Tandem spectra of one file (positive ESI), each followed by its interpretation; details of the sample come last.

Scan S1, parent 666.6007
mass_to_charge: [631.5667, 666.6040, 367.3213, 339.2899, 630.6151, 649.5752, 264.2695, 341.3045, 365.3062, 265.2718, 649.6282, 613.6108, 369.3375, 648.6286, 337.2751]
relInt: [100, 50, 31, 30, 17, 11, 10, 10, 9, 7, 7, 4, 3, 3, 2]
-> Fragments are those of a diacylglycerol. Mass fits DG 18:1_20:1, C41H76O5, as [M+NH4]+. tR 8.5 min.
Peak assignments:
  m/z 264.2695 C18H34N+
  m/z 339.2899 C21H39O3+
  m/z 341.3045 C21H41O3+
  m/z 365.3062 C23H41O3+
  m/z 367.3213 C23H43O3+
  m/z 631.5667 C41H75O4+
  m/z 649.5752 C41H77O5+
  m/z 666.6040 precursor

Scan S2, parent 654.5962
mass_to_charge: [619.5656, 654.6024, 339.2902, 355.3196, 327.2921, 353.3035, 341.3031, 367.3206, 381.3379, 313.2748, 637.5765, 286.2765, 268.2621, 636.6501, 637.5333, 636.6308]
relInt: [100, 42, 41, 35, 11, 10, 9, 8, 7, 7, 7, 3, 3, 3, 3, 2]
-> C40H80NO5+; most likely C40H76O5 as [M+NH4]+. No structure assigned. Likely class: Glycerolipids. Estimated probability 0.99. tR 8.6 min.
Peak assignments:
  m/z 313.2748 C19H37O3+
  m/z 327.2921 C23H37N+•
  m/z 339.2902 C21H39O3+
  m/z 353.3035 C22H41O3+
  m/z 355.3196 C22H43O3+
  m/z 367.3206 C23H43O3+
  m/z 381.3379 C24H45O3+
  m/z 619.5656 C40H75O4+
  m/z 637.5765 C40H77O5+
  m/z 654.6024 precursor

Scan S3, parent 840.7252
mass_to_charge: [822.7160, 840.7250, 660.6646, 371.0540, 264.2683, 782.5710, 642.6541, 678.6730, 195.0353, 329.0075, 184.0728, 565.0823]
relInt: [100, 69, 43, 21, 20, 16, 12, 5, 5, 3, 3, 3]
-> C50H98NO8+; most likely C50H97NO8 as [M+H]+. No structure assigned. Likely class: Sphingolipids. Estimated probability 0.97. tR 8.8 min.
Peak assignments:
  m/z 264.2683 C18H34N+
  m/z 642.6541 C44H84NO+
  m/z 660.6646 C44H86NO2+
  m/z 678.6730 C44H88NO3+
  m/z 822.7160 C50H96NO7+
  m/z 840.7250 precursor

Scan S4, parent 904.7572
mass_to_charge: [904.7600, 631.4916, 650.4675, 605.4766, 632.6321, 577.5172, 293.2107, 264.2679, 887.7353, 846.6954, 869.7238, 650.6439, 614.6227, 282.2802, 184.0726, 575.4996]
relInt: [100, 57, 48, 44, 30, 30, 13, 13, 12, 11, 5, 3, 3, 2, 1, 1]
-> The ion is C55H102NO8+. Likely class: Glycerolipids. Estimated probability 0.99. tR 8.9 min.
Peak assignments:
  m/z 264.2679 C18H34N+
  m/z 293.2107 C18H29O3+
  m/z 577.5172 C37H69O4+
  m/z 605.4766 C37H65O6+
  m/z 614.6227 C42H80NO+
  m/z 631.4916 C39H67O6+
  m/z 632.6321 C42H82NO2+
  m/z 650.6439 C42H84NO3+
  m/z 846.6954 C52H94O8+•
  m/z 869.7238 C55H97O7+
  m/z 887.7353 C55H99O8+
  m/z 904.7600 precursor

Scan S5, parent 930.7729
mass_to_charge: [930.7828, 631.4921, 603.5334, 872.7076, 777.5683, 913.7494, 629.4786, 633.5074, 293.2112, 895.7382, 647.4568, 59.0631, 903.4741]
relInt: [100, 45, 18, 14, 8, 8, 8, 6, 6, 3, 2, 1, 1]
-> Tentative composition C57H104NO8+. tR 9.0 min.
Peak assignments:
  m/z 293.2112 C18H29O3+
  m/z 603.5334 C39H71O4+
  m/z 629.4786 C39H65O6+
  m/z 631.4921 C39H67O6+
  m/z 633.5074 C39H69O6+
  m/z 872.7076 C54H96O8+•
  m/z 895.7382 C57H99O7+
  m/z 913.7494 C57H101O8+
  m/z 930.7828 precursor

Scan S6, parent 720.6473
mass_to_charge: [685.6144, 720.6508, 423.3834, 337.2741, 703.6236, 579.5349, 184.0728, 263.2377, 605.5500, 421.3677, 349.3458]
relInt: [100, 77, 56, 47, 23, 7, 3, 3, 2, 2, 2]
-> [M+NH4]+ of DG 18:2_24:1, C45H82O5 (rule-based lipid annotation). tR 9.0 min.
Peak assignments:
  m/z 337.2741 C21H37O3+
  m/z 423.3834 C27H51O3+
  m/z 579.5349 C37H71O4+
  m/z 685.6144 C45H81O4+
  m/z 703.6236 C45H83O5+
  m/z 720.6508 precursor

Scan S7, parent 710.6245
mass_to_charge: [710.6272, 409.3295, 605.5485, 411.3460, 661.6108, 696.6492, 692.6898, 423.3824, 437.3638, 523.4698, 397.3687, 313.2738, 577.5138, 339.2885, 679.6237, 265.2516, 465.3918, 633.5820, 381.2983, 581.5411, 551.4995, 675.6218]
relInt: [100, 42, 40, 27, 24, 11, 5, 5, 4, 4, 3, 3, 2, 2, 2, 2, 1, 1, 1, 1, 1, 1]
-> C43H84NO6+; most likely C43H80O6 as [M+NH4]+. No structure assigned. Likely class: Glycerolipids. Estimated probability 0.94. tR 9.2 min.
Peak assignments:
  m/z 313.2738 C19H37O3+
  m/z 339.2885 C21H39O3+
  m/z 397.3687 C25H49O3+
  m/z 409.3295 C25H45O4+
  m/z 411.3460 C25H47O4+
  m/z 423.3824 C27H51O3+
  m/z 437.3638 C27H49O4+
  m/z 523.4698 C33H63O4+
  m/z 605.5485 C39H73O4+
  m/z 710.6272 precursor

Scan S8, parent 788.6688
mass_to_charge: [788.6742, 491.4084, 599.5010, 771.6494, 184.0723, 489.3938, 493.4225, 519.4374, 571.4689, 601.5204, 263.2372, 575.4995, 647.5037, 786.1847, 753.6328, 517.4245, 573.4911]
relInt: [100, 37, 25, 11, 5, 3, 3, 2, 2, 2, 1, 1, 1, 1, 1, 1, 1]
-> C49H90NO6+; most likely C49H86O6 as [M+NH4]+. No structure assigned. Estimated probability 0.99. tR 9.3 min.
Peak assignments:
  m/z 184.0723 C9H12O4+•
  m/z 489.3938 C31H53O4+
  m/z 491.4084 C31H55O4+
  m/z 599.5010 C39H67O4+
  m/z 601.5204 C39H69O4+
  m/z 771.6494 C49H87O6+
  m/z 788.6742 precursor

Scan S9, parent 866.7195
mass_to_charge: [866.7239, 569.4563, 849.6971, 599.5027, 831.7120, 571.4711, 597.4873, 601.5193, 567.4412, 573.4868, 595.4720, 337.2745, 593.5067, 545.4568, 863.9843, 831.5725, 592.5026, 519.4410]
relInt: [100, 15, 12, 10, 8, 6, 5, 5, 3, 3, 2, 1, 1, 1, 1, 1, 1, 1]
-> The ion is C55H96NO6+. Likely class: Glycerolipids. Estimated probability 0.99. tR 9.6 min.
Peak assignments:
  m/z 337.2745 C21H37O3+
  m/z 545.4568 C35H61O4+
  m/z 567.4412 C37H59O4+
  m/z 569.4563 C37H61O4+
  m/z 571.4711 C37H63O4+
  m/z 573.4868 C37H65O4+
  m/z 595.4720 C39H63O4+
  m/z 597.4873 C39H65O4+
  m/z 599.5027 C39H67O4+
  m/z 601.5193 C39H69O4+
  m/z 831.7120 C55H93NO4+•
  m/z 849.6971 C55H93O6+
  m/z 866.7239 precursor

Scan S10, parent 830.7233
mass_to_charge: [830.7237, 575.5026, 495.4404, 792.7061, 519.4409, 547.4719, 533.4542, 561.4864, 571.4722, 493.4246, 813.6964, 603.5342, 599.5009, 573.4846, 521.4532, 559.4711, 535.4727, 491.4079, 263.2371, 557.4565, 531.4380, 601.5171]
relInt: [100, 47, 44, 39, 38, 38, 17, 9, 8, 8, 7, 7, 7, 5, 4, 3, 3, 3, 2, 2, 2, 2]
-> The ion is C52H96NO6+. Likely class: Glycerolipids. Estimated probability 0.97. tR 9.8 min.
Peak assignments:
  m/z 263.2371 C18H31O+
  m/z 491.4079 C31H55O4+
  m/z 493.4246 C31H57O4+
  m/z 495.4404 C31H59O4+
  m/z 519.4409 C33H59O4+
  m/z 533.4542 C34H61O4+
  m/z 535.4727 C34H63O4+
  m/z 547.4719 C35H63O4+
  m/z 559.4711 C36H63O4+
  m/z 561.4864 C36H65O4+
  m/z 571.4722 C37H63O4+
  m/z 575.5026 C37H67O4+
  m/z 599.5009 C39H67O4+
  m/z 603.5342 C39H71O4+
  m/z 792.7061 C49H94NO6+
  m/z 813.6964 C52H93O6+
  m/z 830.7237 precursor

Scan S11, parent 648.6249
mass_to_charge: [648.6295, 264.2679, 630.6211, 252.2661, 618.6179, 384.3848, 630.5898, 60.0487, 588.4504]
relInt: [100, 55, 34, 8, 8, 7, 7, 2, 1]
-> C42H82NO3+; most likely C42H81NO3 as [M+H]+. No structure assigned. Likely class: Sphingolipids. Estimated probability 0.98. tR 9.9 min.
Peak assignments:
  m/z 264.2679 C18H34N+
  m/z 384.3848 C24H50NO2+
  m/z 618.6179 C41H80NO2+
  m/z 630.6211 C42H80NO2+
  m/z 648.6295 precursor

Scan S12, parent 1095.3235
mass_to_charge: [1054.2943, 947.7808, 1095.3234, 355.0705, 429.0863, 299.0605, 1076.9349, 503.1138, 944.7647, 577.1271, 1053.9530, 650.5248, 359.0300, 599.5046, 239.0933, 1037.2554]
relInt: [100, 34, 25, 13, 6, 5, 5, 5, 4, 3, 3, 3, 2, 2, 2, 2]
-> Not annotated. tR 9.9 min.

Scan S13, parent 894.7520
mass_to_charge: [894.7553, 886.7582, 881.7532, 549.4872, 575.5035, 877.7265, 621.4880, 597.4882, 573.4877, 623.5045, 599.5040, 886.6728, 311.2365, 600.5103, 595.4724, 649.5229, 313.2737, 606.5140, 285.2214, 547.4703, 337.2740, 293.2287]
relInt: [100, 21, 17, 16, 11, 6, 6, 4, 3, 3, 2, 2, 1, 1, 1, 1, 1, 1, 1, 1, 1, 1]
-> Level 3: TG 54:7 | C57H96O6 | [M+NH4]+. tR 10.0 min.
Peak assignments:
  m/z 285.2214 C20H29O+
  m/z 311.2365 C22H31O+
  m/z 313.2737 C19H37O3+
  m/z 337.2740 C21H37O3+
  m/z 547.4703 C35H63O4+
  m/z 549.4872 C35H65O4+
  m/z 573.4877 C37H65O4+
  m/z 575.5035 C37H67O4+
  m/z 595.4724 C39H63O4+
  m/z 597.4882 C39H65O4+
  m/z 599.5040 C39H67O4+
  m/z 621.4880 C41H65O4+
  m/z 623.5045 C41H67O4+
  m/z 649.5229 C43H69O4+
  m/z 877.7265 C57H97O6+
  m/z 894.7553 precursor

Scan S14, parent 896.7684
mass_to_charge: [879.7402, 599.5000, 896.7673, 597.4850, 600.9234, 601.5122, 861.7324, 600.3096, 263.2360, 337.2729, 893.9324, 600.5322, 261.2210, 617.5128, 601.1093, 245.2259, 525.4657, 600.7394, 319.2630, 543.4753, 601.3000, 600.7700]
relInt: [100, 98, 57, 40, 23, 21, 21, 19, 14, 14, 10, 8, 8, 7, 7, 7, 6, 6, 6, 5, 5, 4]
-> triacylglycerol; TG 54:6; C57H98O6; [M+NH4]+. tR 10.0 min.
Peak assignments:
  m/z 245.2259 C18H29+
  m/z 261.2210 C18H29O+
  m/z 263.2360 C18H31O+
  m/z 319.2630 C21H35O2+
  m/z 337.2729 C21H37O3+
  m/z 525.4657 C36H61O2+
  m/z 543.4753 C36H63O3+
  m/z 597.4850 C39H65O4+
  m/z 617.5128 C39H69O5+
  m/z 861.7324 C57H97O5+
  m/z 879.7402 C57H99O6+
  m/z 896.7673 precursor

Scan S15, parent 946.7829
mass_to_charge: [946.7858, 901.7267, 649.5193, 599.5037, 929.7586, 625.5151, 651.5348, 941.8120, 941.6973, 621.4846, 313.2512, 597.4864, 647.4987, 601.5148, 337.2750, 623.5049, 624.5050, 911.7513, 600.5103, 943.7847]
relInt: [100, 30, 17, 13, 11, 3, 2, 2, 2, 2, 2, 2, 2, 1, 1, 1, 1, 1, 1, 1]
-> Lipid: TG 58:9 (C61H100O6, [M+NH4]+). Only the total of carbons and double bonds is known. tR 10.0 min.
Peak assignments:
  m/z 313.2512 C22H33O+
  m/z 597.4864 C39H65O4+
  m/z 599.5037 C39H67O4+
  m/z 621.4846 C41H65O4+
  m/z 649.5193 C43H69O4+
  m/z 651.5348 C43H71O4+
  m/z 901.7267 C59H97O6+
  m/z 929.7586 C61H101O6+
  m/z 946.7858 precursor

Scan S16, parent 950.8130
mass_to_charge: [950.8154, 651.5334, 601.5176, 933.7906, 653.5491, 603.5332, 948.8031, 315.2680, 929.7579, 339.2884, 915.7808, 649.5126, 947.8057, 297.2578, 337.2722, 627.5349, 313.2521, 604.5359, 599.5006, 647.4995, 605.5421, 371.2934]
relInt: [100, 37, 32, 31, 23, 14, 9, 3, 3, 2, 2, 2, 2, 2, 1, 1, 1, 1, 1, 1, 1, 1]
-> The ion is C61H108NO6+. Likely class: Glycerolipids. Estimated probability 0.99. tR 10.3 min.
Peak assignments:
  m/z 297.2578 C22H33+
  m/z 315.2680 C22H35O+
  m/z 339.2884 C21H39O3+
  m/z 601.5176 C39H69O4+
  m/z 603.5332 C39H71O4+
  m/z 651.5334 C43H71O4+
  m/z 653.5491 C43H73O4+
  m/z 915.7808 C61H103O5+
  m/z 933.7906 C61H105O6+
  m/z 950.8154 precursor

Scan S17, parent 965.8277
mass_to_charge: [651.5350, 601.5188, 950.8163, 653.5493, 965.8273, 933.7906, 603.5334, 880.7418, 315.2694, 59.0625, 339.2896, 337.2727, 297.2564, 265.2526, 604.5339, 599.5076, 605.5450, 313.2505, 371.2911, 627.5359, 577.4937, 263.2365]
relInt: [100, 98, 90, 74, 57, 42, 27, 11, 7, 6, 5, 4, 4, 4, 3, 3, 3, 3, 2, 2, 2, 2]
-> The ion is C61H109N2O6+. This ion alone may not settle the call. Estimated probability 0.95. tR 10.3 min.
Peak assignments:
  m/z 315.2694 C22H35O+
  m/z 339.2896 C21H39O3+
  m/z 880.7418 C56H98NO6+
  m/z 965.8273 precursor

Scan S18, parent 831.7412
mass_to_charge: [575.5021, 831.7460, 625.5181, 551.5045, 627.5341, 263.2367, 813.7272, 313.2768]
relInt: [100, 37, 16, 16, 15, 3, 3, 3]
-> C53H99O6+; most likely C53H98O6 as [M+H]+. No structure assigned. Likely class: Glycerolipids. Estimated probability 0.92. tR 10.4 min.
Peak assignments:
  m/z 551.5045 C35H67O4+
  m/z 575.5021 C37H67O4+
  m/z 831.7460 precursor

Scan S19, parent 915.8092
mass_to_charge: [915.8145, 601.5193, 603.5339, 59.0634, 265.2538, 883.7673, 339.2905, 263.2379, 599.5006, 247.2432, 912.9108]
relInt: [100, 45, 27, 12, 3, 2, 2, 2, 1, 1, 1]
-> The ion is C57H107N2O6+. This ion alone may not settle the call. Estimated probability 0.93. tR 10.4 min.
Peak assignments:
  m/z 265.2538 C18H33O+
  m/z 339.2905 C21H39O3+
  m/z 915.8145 precursor

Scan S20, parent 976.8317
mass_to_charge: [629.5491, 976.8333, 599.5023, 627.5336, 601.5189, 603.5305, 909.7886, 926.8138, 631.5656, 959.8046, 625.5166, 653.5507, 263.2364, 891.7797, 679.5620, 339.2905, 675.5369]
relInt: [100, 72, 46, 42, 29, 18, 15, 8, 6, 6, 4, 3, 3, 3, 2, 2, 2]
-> Tentative composition C63H110NO6+. tR 10.4 min.
Peak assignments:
  m/z 599.5023 C39H67O4+
  m/z 601.5189 C39H69O4+
  m/z 627.5336 C41H71O4+
  m/z 629.5491 C41H73O4+
  m/z 631.5656 C41H75O4+
  m/z 909.7886 C59H105O6+
  m/z 926.8138 C59H108NO6+
  m/z 959.8046 C63H107O6+
  m/z 976.8333 precursor

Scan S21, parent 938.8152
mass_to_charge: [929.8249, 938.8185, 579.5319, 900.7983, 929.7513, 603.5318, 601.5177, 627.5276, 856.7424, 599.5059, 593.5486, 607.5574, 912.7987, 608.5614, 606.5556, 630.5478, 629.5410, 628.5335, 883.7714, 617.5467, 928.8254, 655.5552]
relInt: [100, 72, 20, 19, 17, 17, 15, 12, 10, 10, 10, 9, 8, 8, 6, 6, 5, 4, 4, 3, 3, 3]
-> Lipid: TG 57:6 (C60H104O6, [M+NH4]+). tR 10.5 min.
Peak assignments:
  m/z 579.5319 C37H71O4+
  m/z 593.5486 C38H73O4+
  m/z 599.5059 C39H67O4+
  m/z 601.5177 C39H69O4+
  m/z 603.5318 C39H71O4+
  m/z 608.5614 C38H74NO4+
  m/z 630.5478 C40H72NO4+
  m/z 856.7424 C54H98NO6+
  m/z 900.7983 C57H106NO6+
  m/z 912.7987 C58H106NO6+
  m/z 938.8185 precursor

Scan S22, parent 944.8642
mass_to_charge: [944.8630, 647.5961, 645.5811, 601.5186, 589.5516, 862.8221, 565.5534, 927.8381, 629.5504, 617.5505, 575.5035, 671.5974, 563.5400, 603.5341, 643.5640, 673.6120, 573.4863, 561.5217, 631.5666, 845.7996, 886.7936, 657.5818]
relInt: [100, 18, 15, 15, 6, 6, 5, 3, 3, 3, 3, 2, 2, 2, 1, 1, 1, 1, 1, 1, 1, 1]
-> The ion is C60H114NO6+. Likely class: Glycerolipids. Estimated probability 0.99. tR 11.0 min.
Peak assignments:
  m/z 561.5217 C37H69O3+
  m/z 563.5400 C37H71O3+
  m/z 565.5534 C37H73O3+
  m/z 573.4863 C37H65O4+
  m/z 575.5035 C37H67O4+
  m/z 601.5186 C39H69O4+
  m/z 603.5341 C39H71O4+
  m/z 617.5505 C40H73O4+
  m/z 629.5504 C41H73O4+
  m/z 631.5666 C41H75O4+
  m/z 643.5640 C42H75O4+
  m/z 645.5811 C42H77O4+
  m/z 647.5961 C42H79O4+
  m/z 671.5974 C44H79O4+
  m/z 673.6120 C44H81O4+
  m/z 862.8221 C55H108NO5+
  m/z 927.8381 C60H111O6+
  m/z 944.8630 precursor

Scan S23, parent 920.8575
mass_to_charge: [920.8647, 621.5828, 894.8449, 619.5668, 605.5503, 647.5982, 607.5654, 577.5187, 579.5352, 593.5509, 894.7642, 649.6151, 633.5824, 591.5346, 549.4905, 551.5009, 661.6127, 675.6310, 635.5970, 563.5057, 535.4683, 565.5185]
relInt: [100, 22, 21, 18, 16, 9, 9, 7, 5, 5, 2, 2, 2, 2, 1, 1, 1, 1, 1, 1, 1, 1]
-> The ion is C58H114NO6+. Likely class: Glycerolipids. Estimated probability 1.00. tR 11.1 min.
Peak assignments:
  m/z 549.4905 C35H65O4+
  m/z 551.5009 C35H67O4+
  m/z 577.5187 C37H69O4+
  m/z 579.5352 C37H71O4+
  m/z 591.5346 C38H71O4+
  m/z 593.5509 C38H73O4+
  m/z 605.5503 C39H73O4+
  m/z 607.5654 C39H75O4+
  m/z 619.5668 C40H75O4+
  m/z 621.5828 C40H77O4+
  m/z 633.5824 C41H77O4+
  m/z 635.5970 C41H79O4+
  m/z 647.5982 C42H79O4+
  m/z 649.6151 C42H81O4+
  m/z 661.6127 C43H81O4+
  m/z 675.6310 C44H83O4+
  m/z 894.8449 C56H112NO6+
  m/z 920.8647 precursor

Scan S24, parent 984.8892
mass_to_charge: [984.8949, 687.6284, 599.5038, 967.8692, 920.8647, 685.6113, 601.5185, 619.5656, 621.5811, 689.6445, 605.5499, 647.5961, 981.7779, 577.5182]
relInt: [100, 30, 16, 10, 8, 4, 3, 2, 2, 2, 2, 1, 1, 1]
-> The ion is C63H118NO6+. Likely class: Glycerolipids. Estimated probability 1.00. tR 11.1 min.
Peak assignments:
  m/z 599.5038 C39H67O4+
  m/z 601.5185 C39H69O4+
  m/z 605.5499 C39H73O4+
  m/z 619.5656 C40H75O4+
  m/z 621.5811 C40H77O4+
  m/z 685.6113 C45H81O4+
  m/z 687.6284 C45H83O4+
  m/z 689.6445 C45H85O4+
  m/z 920.8647 C58H114NO6+
  m/z 967.8692 C63H115O6+
  m/z 984.8949 precursor

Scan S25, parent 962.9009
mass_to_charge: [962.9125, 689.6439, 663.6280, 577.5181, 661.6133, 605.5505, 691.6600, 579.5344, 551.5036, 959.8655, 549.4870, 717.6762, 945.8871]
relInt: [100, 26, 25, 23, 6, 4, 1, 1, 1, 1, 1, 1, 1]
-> Tentative composition C61H120NO6+. tR 11.5 min.
Peak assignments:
  m/z 551.5036 C35H67O4+
  m/z 577.5181 C37H69O4+
  m/z 579.5344 C37H71O4+
  m/z 605.5505 C39H73O4+
  m/z 661.6133 C43H81O4+
  m/z 663.6280 C43H83O4+
  m/z 689.6439 C45H85O4+
  m/z 691.6600 C45H87O4+
  m/z 962.9125 precursor

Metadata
Sample origin: Rattus norvegicus
Preparation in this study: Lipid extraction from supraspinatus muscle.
Sample: time: 0 days after surgery; material: supraspinatus muscle; health: rotator cuff tear; setting: right shoulder
Project: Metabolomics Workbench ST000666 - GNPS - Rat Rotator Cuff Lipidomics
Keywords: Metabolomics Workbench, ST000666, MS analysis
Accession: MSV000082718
